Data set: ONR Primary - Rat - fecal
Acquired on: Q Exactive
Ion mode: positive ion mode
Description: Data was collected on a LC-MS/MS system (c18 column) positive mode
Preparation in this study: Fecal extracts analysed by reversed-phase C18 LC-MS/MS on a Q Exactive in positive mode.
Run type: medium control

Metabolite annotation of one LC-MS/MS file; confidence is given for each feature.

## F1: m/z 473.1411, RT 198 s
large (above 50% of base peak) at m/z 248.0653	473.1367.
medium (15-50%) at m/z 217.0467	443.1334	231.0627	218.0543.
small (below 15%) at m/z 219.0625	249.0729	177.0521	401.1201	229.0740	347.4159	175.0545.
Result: Not annotated.

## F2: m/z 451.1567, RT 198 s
large (above 50% of base peak) at m/z 137.0596 [C8H9O2+]	181.0494 [C9H9O4+]	208.0729 [C11H12O4+•]	225.0757 [C11H13O5+].
medium (15-50%) at m/z 153.0546 [C8H9O3+]	226.0831 [C11H14O5+•]	165.0548 [C9H9O3+]	207.0653 [C11H11O4+]	180.0778 [C10H12O3+•]	209.0802 [C11H13O4+]	155.0700 [C8H11O3+]	167.0700 [C9H11O3+].
small (below 15%) at m/z 193.0494 [C10H9O4+]	177.0545 [C10H9O3+]	197.0805 [C10H13O4+]	272.1042 [C16H16O4+•]	179.0700 [C10H11O3+]	149.0598 [C9H9O2+]	151.0751 [C9H11O2+]	227.0896	285.1117 [C17H17O4+ (loss of C5H10O6)]	119.0493 [C8H7O+]	181.0844	255.0652 [C15H11O4+ (loss of C7H16O6)]	123.0437 [C7H7O2+]	269.1028 [C13H17O6+ (loss of C9H10O4)]	147.0442 [C9H7O2+]	195.0646 [C10H11O4+].
Result: The ion is C22H27O10+. Likely class: Organooxygen compounds. Confidence 0.99.

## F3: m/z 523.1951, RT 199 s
large (above 50% of base peak) at m/z 179.0701 [C10H11O3+].
medium (15-50%) at m/z 137.0597 [C8H9O2+]	147.0439 [C9H7O2+]	203.0701 [C12H11O3+]	161.0597 [C10H9O2+].
small (below 15%) at m/z 310.1187 [C19H18O4+•]	209.0813 [C11H13O4+]	149.0597 [C9H9O2+]	328.1287	285.1114 [C17H17O4+]	119.0491 [C8H7O+]	297.1111 [C18H17O4+]	175.0753 [C11H11O2+]	325.1062 [C19H17O5+ (loss of C10H14O4)]	55.0183 [C3H3O+]	151.0750 [C9H11O2+]	133.0647 [C9H9O+]	167.0704 [C9H11O3+]	177.0546 [C10H9O3+]	327.1230 [C19H19O5+ (loss of C10H12O4)]	265.0860 [C17H13O3+]	221.0815 [C12H13O4+]	267.1011	277.0858	180.0733	237.0918	253.0855	133.0281.
Result: The ion is C29H31O9+. Confidence 0.95.

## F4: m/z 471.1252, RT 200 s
large (above 50% of base peak) at m/z 471.1247 [C22H24NaO10+ (precursor)].
medium (15-50%) at m/z 147.0439 [C9H7O2+]	351.0686 [C14H16NaO9+ (loss of C8H8O)]	185.0414 [C6H10NaO5+]	309.0713.
small (below 15%) at m/z 189.0147	283.0821 [C13H15O7+ (loss of C9H9NaO3)]	148.0470	181.0508	109.1003 [C8H13+]	301.0947	167.0701 [C9H11O3+]	189.1131	101.1363.
Result: Ion C22H24NaO10+, likely [M+Na]+ of C22H24O10; structure open. Likely class: Flavonoids. Confidence 0.98.
Ranked candidates for C22H24O10 [M+Na]+: Sakuranin, COc1cc2c(c(OC3OC(CO)C(O)C(O)C3O)c1)C(=O)CC(c1ccc(O)cc1)O2 (0.30) | COc1cc(O)c(C(=O)C=Cc2ccc(O)cc2)c(OC2OC(CO)C(O)C(O)C2O)c1 (0.07) | COc1cc(OC2OC(CO)C(O)C(O)C2O)cc(O)c1C(=O)C=Cc1ccc(O)cc1 (0.06) | none of these (0.57)

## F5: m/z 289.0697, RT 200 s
large (above 50% of base peak) at m/z 153.0181 [C7H5O4+ (loss of C8H8O2)]	149.0232 [C8H5O3+ (loss of C7H8O3)]	107.0490 [C7H7O+ (loss of C8H6O5)]	215.0701 [C13H11O3+ (loss of C2H2O3)]	243.0649 [C14H11O4+ (loss of CH2O2)].
medium (15-50%) at m/z 167.0337 [C8H7O4+ (loss of C7H6O2)].
small (below 15%) at m/z 271.0597 [C15H11O5+ (loss of H2O)]	195.0285 [C9H7O5+ (piece *C1Oc2cc(O)cc(O)c2C(=O)C1O)]	289.0696 [C15H13O6+ (precursor)]	135.0438 [C8H7O2+ (loss of C7H6O4)]	216.0739	168.0371	81.0335	244.0685	154.0213	150.0266	148.0471	147.0438 [C9H7O2+ (loss of C6H6O4)]	139.0387 [C7H7O3+ (loss of C8H6O3)]	108.0523	121.0284 [C7H5O2+ (loss of C8H8O4)]	163.0391 [C9H7O3+ (loss of C6H6O3)].
Result: [M+H]+, C15H12O6, O=C1c2c(O)cc(O)cc2OC(c2ccc(O)cc2)C1O, Dihydrokaempferol [level 2]

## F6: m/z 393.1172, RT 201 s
large (above 50% of base peak) at m/z 151.0388 [C8H7O3+].
medium (15-50%) at m/z 178.0622 [C10H10O3+•]	197.0442 [C9H9O5+ (loss of C10H12O4)]	196.0727 [C10H12O4+•].
small (below 15%) at m/z 153.0546 [C8H9O3+]	195.0651 [C10H11O4+ (loss of C9H10O5)]	167.0699 [C9H11O3+]	135.0439 [C8H7O2+]	165.0546 [C9H9O3+]	137.0598 [C8H9O2+]	177.0548 [C10H9O3+]	71.0130 [C3H3O2+]	125.0595 [C7H9O2+]	163.0387 [C9H7O3+]	149.0596 [C9H9O2+]	107.0490 [C7H7O+]	123.0439 [C7H7O2+]	150.0673	241.0709	181.0490	111.0441	147.0442	152.0426	179.0683	169.0494	146.0364	198.0484	197.0779.
Result: Ion C19H21O9+, likely [M+H]+ of C19H20O9; structure open. Confidence 0.77.
Ranked candidates for C19H20O9 [M+H]+: COc1cc(C(=O)C(CO)Oc2c(OC)cc(C(=O)O)cc2OC)ccc1O (in silico) (0.18) | none of these (0.82)

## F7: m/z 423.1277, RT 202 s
large (above 50% of base peak) at m/z 208.0729 [C11H12O4+•]	181.0494 [C9H9O4+].
medium (15-50%) at m/z 226.0835 [C11H14O5+•]	197.0444 [C9H9O5+]	165.0546 [C9H9O3+]	225.0757 [C11H13O5+ (loss of C9H10O5)]	180.0779 [C10H12O3+•]	137.0597 [C8H9O2+]	193.0493 [C10H9O4+].
small (below 15%) at m/z 207.0652 [C11H11O4+]	155.0704 [C8H11O3+]	153.0547 [C8H9O3+]	197.0808 [C10H13O4+]	123.0440 [C7H7O2+]	166.0624	179.0703 [C10H11O3+]	105.0333 [C7H5O+]	182.0544	195.0654 [C10H11O4+]	133.0652 [C9H9O+]	133.0288 [C8H5O2+]	151.0396 [C8H7O3+]	209.0773	183.0656 [C9H11O4+]	167.0708 [C9H11O3+]	177.0552 [C10H9O3+]	111.0442 [C6H7O2+]	140.0471.
Result: Ion C20H23O10+, likely [M+H]+ of C20H22O10; structure open. Confidence 0.98.
Ranked candidates for C20H22O10 [M+H]+: COc1cc(C(=O)C(CO)Oc2c(OC)cc(C(=O)O)cc2OC)cc(OC)c1O (0.47) | none of these (0.53)

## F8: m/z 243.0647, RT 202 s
large (above 50% of base peak) at m/z 149.0233 [C8H5O3+ (loss of C6H6O)]	215.0701 [C13H11O3+ (loss of CO)].
medium (15-50%) at m/z 243.0650 [C14H11O4+ (precursor)]	151.0390 [C8H7O3+ (loss of C6H4O)].
small (below 15%) at m/z 216.0738	187.0755 [C12H11O2+ (loss of C2O2)]	121.0284 [C7H5O2+ (loss of C7H6O2)]	197.0597 [C13H9O2+ (loss of CH2O2)]	133.0284 [C8H5O2+ (loss of C6H6O2)]	182.1540	95.0854	150.0268	169.0640.
Result: The ion is C14H11O4+. Confidence 1.00.

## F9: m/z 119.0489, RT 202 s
large (above 50% of base peak) at m/z 91.0542 [C7H7+ (loss of CO)].
medium (15-50%) at m/z 119.0491 [C8H7O+ (precursor)].
small (below 15%) at m/z 59.0734	58.0655	65.0389 [C5H5+ (loss of C3H2O)]	117.0698	92.0575	53.0391	95.0492.
Result: The ion is C8H7O+. May be an in-source fragment. Confidence 1.00.

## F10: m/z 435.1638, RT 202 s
large (above 50% of base peak) at m/z 181.0494 [C9H9O4+]	167.0702 [C9H11O3+]	233.0806 [C13H13O4+].
medium (15-50%) at m/z 417.1541 [C22H25O8+ (loss of H2O)].
small (below 15%) at m/z 263.0916 [C14H15O5+ (loss of C8H12O4)]	107.0491 [C7H7O+]	187.0754 [C12H11O2+]	209.0810 [C11H13O4+]	221.0810 [C12H13O4+]	177.0548 [C10H9O3+]	403.1375 [C21H23O8+ (loss of CH4O)]	149.0599 [C9H9O2+]	173.0595 [C11H9O2+]	201.0545 [C12H9O3+]	145.0646 [C10H9O+]	123.0439 [C7H7O2+]	387.1438 [C21H23O7+ (loss of CH4O2)]	183.0653 [C9H11O4+]	137.0597 [C8H9O2+]	205.0858 [C12H13O3+]	181.0849 [C10H13O3+]	155.0703 [C8H11O3+]	399.1426 [C22H23O7+ (loss of 2 H2O)]	234.0839	182.0529	367.1186 [C21H19O6+ (loss of CH8O3)]	191.0703 [C11H11O3+]	127.0387 [C6H7O3+].
Result: Ion C22H27O9+, likely [M+H]+ of C22H26O9; structure open. Likely class: Furanoid lignans. Confidence 0.97.
Ranked candidates for C22H26O9 [M+H]+: Ciwujiatone, COc1cc(C(=O)C2COC(c3cc(OC)c(O)c(OC)c3)C2CO)cc(OC)c1O (0.45) | COc1cc(C2OCC3C2COC3(O)c2cc(OC)c(O)c(OC)c2)cc(OC)c1O (in silico) (0.03) | none of these (0.52)

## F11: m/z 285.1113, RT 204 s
large (above 50% of base peak) at m/z 253.0856 [C16H13O3+ (loss of CH4O)].
medium (15-50%) at m/z 285.1111 [C17H17O4+ (precursor)]	225.0909 [C15H13O2+ (loss of C2H4O2)]	161.0597 [C10H9O2+ (loss of C7H8O2)]	221.0598 [C15H9O2+ (loss of C2H8O2)].
small (below 15%) at m/z 254.0905	193.0648 [C14H9O+ (loss of C3H8O3)]	193.1222	165.0697 [C13H9+ (loss of C4H8O4)]	81.0335 [C5H5O+]	210.0665	238.0618	105.0697	226.0957	167.0700	211.1321	83.0856	95.0492	57.0340	270.0882	147.1167	91.0543	81.0699	133.0648.
Result: The ion is C17H17O4+. Confidence 1.00.

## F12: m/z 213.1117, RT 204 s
large (above 50% of base peak) at m/z 149.0960 [C10H13O+ (loss of CH2O2 + H2O)]	213.1111 [C11H17O4+ (precursor)].
medium (15-50%) at m/z 131.0853 [C10H11+ (loss of CH6O4)]	121.1011 [C9H13+ (loss of C2H4O4)]	93.0697 [C7H9+ (loss of C4H8O4)]	81.0699 [C6H9+ (loss of C5H8O4)]	181.0496	79.0543 [C6H7+ (loss of C5H10O4)]	107.0854 [C8H11+ (loss of C3H6O4)]	97.0647 [C6H9O+ (loss of C5H8O3)].
small (below 15%) at m/z 154.0621 [C8H10O3+•]	107.0491 [C7H7O+ (loss of C4H10O3)]	69.0702 [C5H9+ (loss of C6H8O4)]	95.0853 [C7H11+ (loss of C4H6O4)]	105.0699 [C8H9+ (loss of C3H8O4)]	83.0856 [C6H11+ (loss of C5H6O4)]	67.0545 [C5H7+ (loss of C6H10O4)]	166.1225	88.0757	71.0494 [C4H7O+ (loss of C7H10O3)]	81.0335 [C5H5O+ (loss of C6H12O3)]	109.1011 [C8H13+ (loss of C3H4O4)]	125.0961 [C8H13O+ (loss of C3H4O3)]	167.0704 [C9H11O3+ (loss of C2H6O)]	167.1068 [C10H15O2+ (loss of CH2O2)]	55.0547 [C4H7+ (loss of C7H10O4)]	141.0002	97.1008 [C7H13+ (loss of C4H4O4)].
Result: Ion C11H17O4+, likely [M+H]+ of C11H16O4; structure open. Confidence 0.80.

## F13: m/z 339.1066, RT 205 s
large (above 50% of base peak) at m/z 177.0544 [C10H9O3+ (loss of C6H10O5)].
medium (15-50%) at m/z 145.0282 [C9H5O2+ (loss of C7H14O6)].
small (below 15%) at m/z 97.0283 [C5H5O2+]	178.0578	69.0338 [C4H5O+]	81.0335 [C5H5O+]	307.0950	321.0957 [C16H17O7+ (loss of H2O)]	85.0285	195.0654	137.0598	117.0333	109.0283.
Result: The ion is C16H19O8+. Confidence 1.00.

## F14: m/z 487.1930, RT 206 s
large (above 50% of base peak) at m/z 487.1934 [C24H32NaO9+ (precursor)].
medium (15-50%) at m/z 412.1490 [C21H25NaO7+•].
small (below 15%) at m/z 413.1542	382.1388 [C20H23NaO6+•]	457.1848 [C23H30NaO8+ (loss of CH2O)]	394.1372	397.1253 [C20H22NaO7+ (loss of C4H10O2)]	447.1632	137.0595 [C8H9O2+]	159.0415 [C8H8NaO2+]	221.0781 [C10H14NaO4+]	383.1425	411.1386	363.1214	367.1135	147.0440	379.1156	181.0493	260.2700.
Result: Ion C24H32NaO9+, likely [M+Na]+ of C24H32O9; structure open. Likely class: 2-arylbenzofuran flavonoids. Confidence 0.94.
Ranked candidates for C24H32O9 [M+Na]+: COc1cc(C2Oc3c(OC)cc(CCCO)cc3C2CO)cc(OC)c1OC(CO)CO (0.49) | COc1cc(CC=Cc2cc(OC)c(OCC(O)CO)c(OC)c2)ccc1OCC(O)CO (0.06) | COc1cc(C2Oc3c(OC)cc(CCCO)cc3C2CO)cc(CO)c1OC(CO)CO (0.04) | none of these (0.41)

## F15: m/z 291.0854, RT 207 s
large (above 50% of base peak) at m/z 147.0440 [C9H7O2+ (loss of C6H8O4)].
medium (15-50%) at m/z 81.0336 [C5H5O+]	291.0865 [C15H15O6+ (precursor)]	273.1847.
small (below 15%) at m/z 135.0802 [C9H11O+ (loss of C6H4O5)]	109.0284 [C6H5O2+ (loss of C9H10O4)]	69.0338 [C4H5O+]	227.1434	245.1530	81.0701 [C6H9+]	149.0959	145.1013 [C11H13+ (loss of C4H2O6)]	119.0855 [C9H11+ (loss of C6H4O6)]	109.0644 [C7H9O+ (loss of C8H6O5)]	67.0546 [C5H7+]	105.0699 [C8H9+ (loss of C7H6O6)]	93.0699 [C7H9+ (loss of C8H6O6)]	131.0856 [C10H11+ (loss of C5H4O6)]	95.0855 [C7H11+ (loss of C8H4O6)]	123.0805 [C8H11O+ (loss of C7H4O5)]	127.0390 [C6H7O3+ (loss of C9H8O3)]	107.0855 [C8H11+ (loss of C7H4O6)]	95.0491 [C6H7O+ (loss of C9H8O5)]	163.1118	91.0543 [C7H7+]	107.0491 [C7H7O+ (loss of C8H8O5)]	121.0646 [C8H9O+ (loss of C7H6O5)]	133.1011.
Result: The ion is C15H15O6+. Confidence 0.97.

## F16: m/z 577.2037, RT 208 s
large (above 50% of base peak) at m/z 577.2040 [C30H34NaO10+ (precursor)]	202.0598 [C10H11NaO3+•].
medium (15-50%) at m/z 215.0681 [C11H12NaO3+].
small (below 15%) at m/z 287.0536	137.0597 [C8H9O2+]	245.0791 [C12H14NaO4+]	185.0577 [C10H10NaO2+]	397.1241	227.0680 [C12H12NaO3+]	187.0359 [C9H8NaO3+]	246.0860	216.0749	203.0650	231.0636 [C11H12NaO4+]	381.1275	175.0358	351.0420	217.0457.
Result: Ion C30H34NaO10+, likely [M+Na]+ of C30H34O10; structure open. Confidence 0.95.
Ranked candidates for C30H34O10 [M+Na]+: COC1=CC2(C=CC1=O)C(CO)C(c1ccc(O)c(OC)c1)OC2C(CO)Oc1ccc(C=CCO)cc1OC (0.12) | none of these (0.88)

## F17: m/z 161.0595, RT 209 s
large (above 50% of base peak) at m/z 161.0597 [C10H9O2+ (precursor)]	105.0698 [C8H9+ (loss of C2O2)].
medium (15-50%) at m/z 133.0647 [C9H9O+ (loss of CO)].
small (below 15%) at m/z 115.0542 [C9H7+ (loss of CH2O2)]	91.0542 [C7H7+ (loss of C3H2O2)]	146.0363 [C9H6O2+•]	103.0542 [C8H7+ (loss of C2H2O2)]	79.0543 [C6H7+ (loss of C4H2O2)]	133.1011	118.0414	119.0856	117.0698 [C9H9+ (loss of CO2)]	143.0855	106.0732	55.0183	131.0492	130.0414	134.0681	147.0436	143.0602.
Result: The ion is C10H9O2+. Confidence 1.00.

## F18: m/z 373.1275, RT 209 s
large (above 50% of base peak) at m/z 147.0441 [C9H7O2+]	193.0494 [C10H9O4+ (loss of C10H12O3)]	137.0597 [C8H9O2+]	177.0543 [C10H9O3+ (loss of C10H12O4)].
medium (15-50%) at m/z 341.1015 [C19H17O6+ (loss of CH4O)]	165.0545 [C9H9O3+]	149.0600 [C9H9O2+]	373.1245 [C20H21O7+ (precursor)]	131.0492 [C9H7O+]	151.0386 [C8H7O3+]	179.0700 [C10H11O3+ (loss of C10H10O4)]	313.1069 [C18H17O5+ (loss of C2H4O2)]	167.0702 [C9H11O3+]	253.0856 [C16H13O3+ (loss of C4H8O4)]	191.0698 [C11H11O3+ (loss of C9H10O4)]	181.0496 [C9H9O4+ (loss of C11H12O3)]	355.1177 [C20H19O6+ (loss of H2O)]	229.0743	153.0550 [C8H9O3+].
small (below 15%) at m/z 295.0956 [C18H15O4+ (loss of C2H6O3)]	107.0489 [C7H7O+]	133.0284 [C8H5O2+]	163.0749 [C10H11O2+]	327.1228 [C19H19O5+ (loss of CH2O2)]	161.0596 [C10H9O2+]	343.1167 [C19H19O6+ (loss of CH2O)]	345.1321 [C19H21O6+ (loss of CO)]	135.0444 [C8H7O2+].
Result: The ion is C20H21O7+. Confidence 0.99.

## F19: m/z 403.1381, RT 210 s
large (above 50% of base peak) at m/z 181.0494 [C9H9O4+]	207.0287 [C10H7O5+ (loss of C11H16O3)]	147.0440 [C9H7O2+].
medium (15-50%) at m/z 177.0543 [C10H9O3+]	167.0703 [C9H11O3+]	209.0442 [C10H9O5+ (loss of C11H14O3)]	179.0700 [C10H11O3+]	151.0388 [C8H7O3+]	165.0544 [C9H9O3+]	203.0703 [C12H11O3+]	153.0548 [C8H9O3+]	193.0496 [C10H9O4+]	175.0753 [C11H11O2+]	137.0595 [C8H9O2+]	178.0621 [C10H10O3+•]	161.0598 [C10H9O2+]	207.0650 [C11H11O4+ (loss of C10H12O4)]	403.1352 [C21H23O8+ (precursor)]	163.0386 [C9H7O3+].
small (below 15%) at m/z 179.0338 [C9H7O4+]	373.1266	263.0544 [C13H11O6+ (loss of C8H12O2)]	209.0802 [C11H13O4+ (loss of C10H10O4)]	192.0394	149.0599 [C9H9O2+]	146.0360 [C9H6O2+•]	123.0436 [C7H7O2+]	191.0700 [C11H11O3+].
Result: Ion C21H23O8+, likely [M+H]+ of C21H22O8; structure open. Confidence 0.82.
Ranked candidates for C21H22O8 [M+H]+: COc1cc(C=C(C=O)Oc2c(OC)cccc2OC)cc(OC)c1OC(C)=O (0.06) | Bilagrewin, COc1cc(C2Oc3cc(C=CC=O)cc(OC)c3OC2CO)cc(OC)c1O (0.05) | none of these (0.89)

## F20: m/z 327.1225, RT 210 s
large (above 50% of base peak) at m/z 137.0596 [C8H9O2+ (loss of C11H10O3)]	327.1216 [C19H19O5+ (precursor)]	278.0933 [C18H14O3+•]	309.1114 [C19H17O4+ (loss of H2O)]	294.0875 [C18H14O4+•].
medium (15-50%) at m/z 163.0751 [C10H11O2+ (loss of C9H8O3)]	295.0945	151.0390 [C8H7O3+ (loss of C11H12O2)]	277.0851 [C18H13O3+ (loss of CH6O2)]	279.0981	133.0645 [C9H9O+ (loss of C10H10O4)]	249.0912 [C17H13O2+ (loss of C2H6O3)]	310.1148	299.1278 [C18H19O4+ (loss of CO)]	175.0752 [C11H11O2+ (loss of C8H8O3)]	235.0749 [C16H11O2+ (loss of C3H8O3)]	267.1017 [C17H15O3+ (loss of C2H4O2)]	283.0972 [C17H15O4+ (loss of C2H4O)]	131.0490 [C9H7O+ (loss of C10H12O4)]	91.0541 [C7H7+]	279.0659 [C17H11O4+ (loss of C2H8O)].
small (below 15%) at m/z 107.0495 [C7H7O+]	81.0701 [C6H9+]	151.0755 [C9H11O2+ (loss of C10H8O3)]	161.0603 [C10H9O2+ (loss of C9H10O3)]	121.0655 [C8H9O+]	291.1963	99.0807 [C6H11O+].
Result: The ion is C19H19O5+. Confidence 1.00.

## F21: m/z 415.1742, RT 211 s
large (above 50% of base peak) at m/z 189.0910 [C12H13O2+]	219.1017 [C13H15O3+ (loss of C10H12O4)]	137.0596 [C8H9O2+]	397.1651 [C23H25O6+ (loss of H2O)]	273.1119 [C16H17O4+ (loss of C7H10O3)]	181.0495 [C9H9O4+].
medium (15-50%) at m/z 415.1779 [C23H27O7+ (precursor)]	201.0909 [C13H13O2+]	174.0675 [C11H10O2+•]	167.0700 [C9H11O3+]	131.0855 [C10H11+]	159.0805 [C11H11O+]	243.1016 [C15H15O3+ (loss of C8H12O4)]	213.0914 [C14H13O2+]	161.0596 [C10H9O2+]	157.0649 [C11H9O+]	161.0961 [C11H13O+]	233.0801 [C13H13O4+ (loss of C10H14O3)]	129.0698 [C10H9+].
small (below 15%) at m/z 175.0749 [C11H11O2+]	107.0492 [C7H7O+]	162.0676 [C10H10O2+•]	151.0756 [C9H11O2+]	147.0443 [C9H7O2+]	217.0868 [C13H13O3+ (loss of C10H14O4)]	195.0647 [C10H11O4+]	187.0755 [C12H11O2+]	151.0389 [C8H7O3+].
Result: The ion is C23H27O7+. Confidence 0.96.

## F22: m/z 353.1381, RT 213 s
large (above 50% of base peak) at m/z 167.0703 [C9H11O3+ (loss of C12H10O2)]	191.0702 [C11H11O3+ (loss of C10H10O2)]	321.1117 [C20H17O4+ (loss of CH4O)].
medium (15-50%) at m/z 353.1387 [C21H21O5+ (precursor)]	289.0857 [C19H13O3+ (loss of C2H8O2)]	261.0909 [C18H13O2+ (loss of C3H8O3)]	107.0491 [C7H7O+]	199.0753 [C13H11O2+ (loss of C8H10O3)]	293.1164 [C19H17O3+ (loss of C2H4O2)]	233.0961 [C17H13O+ (loss of C4H8O4)].
small (below 15%) at m/z 322.1180	131.0491 [C9H7O+]	290.0930 [C19H14O3+•]	306.0878	278.0928	161.0600 [C10H9O2+ (loss of C11H12O3)]	307.0952	192.0750	79.0544 [C6H7+]	338.1139	125.0594 [C7H9O2+]	325.1427 [C20H21O4+ (loss of CO)]	168.0736	124.0517	260.0828	171.0804	175.0754	291.1014.
Result: The ion is C21H21O5+. Confidence 1.00.
